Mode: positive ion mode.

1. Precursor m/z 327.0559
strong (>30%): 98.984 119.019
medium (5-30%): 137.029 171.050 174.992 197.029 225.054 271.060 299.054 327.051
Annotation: No annotation. Collision energy 27.5.

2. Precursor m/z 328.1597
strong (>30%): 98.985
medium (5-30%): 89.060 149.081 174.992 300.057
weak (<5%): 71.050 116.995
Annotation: No confident match or formula. Collision energy 27.5.

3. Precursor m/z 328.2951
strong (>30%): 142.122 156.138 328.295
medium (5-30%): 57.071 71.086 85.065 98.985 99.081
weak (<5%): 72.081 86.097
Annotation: The ion is C18H38N3O2+. Confidence 0.98. Collision energy 27.5.
Peaks:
57.071 C4H9+
71.086 C5H11+
72.081 C4H10N+
85.065 C5H9O+
86.097 C5H12N+
99.081 C6H11O+
142.122 C8H16NO+ (C10H22N2O lost)
156.138 C9H18NO+ (C9H20N2O lost)
328.295 precursor

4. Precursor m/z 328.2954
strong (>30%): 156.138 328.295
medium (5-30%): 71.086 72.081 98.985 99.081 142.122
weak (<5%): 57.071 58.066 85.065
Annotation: The ion is C18H38N3O2+. Confidence 0.98. Collision energy 27.5.
Peaks:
57.071 C4H9+
71.086 C5H11+
72.081 C4H10N+
85.065 C5H9O+
99.081 C6H11O+
142.122 C8H16NO+ (C10H22N2O lost)
156.138 C9H18NO+ (C9H20N2O lost)
328.295 precursor

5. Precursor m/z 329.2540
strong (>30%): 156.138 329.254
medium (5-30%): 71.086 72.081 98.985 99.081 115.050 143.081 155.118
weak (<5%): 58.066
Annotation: Best ion formula, uncertain: C16H33N4O3+. Confidence 0.83. Collision energy 27.5.
Peaks:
58.066 C3H8N+
71.086 C5H11+
72.081 C4H10N+
99.081 C6H11O+
115.050 C4H7N2O2+
143.081 C6H11N2O2+ (C10H22N2O lost)
155.118 C8H15N2O+ (C8H18N2O2 lost)
156.138 C9H18NO+ (C7H15N3O2 lost)
329.254 precursor

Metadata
Source given for the study: Bombax ceiba
Instrument: Q Exactive
Project: Reference metabolome of Bombax ceiba, several tissues, redundant spectra removed
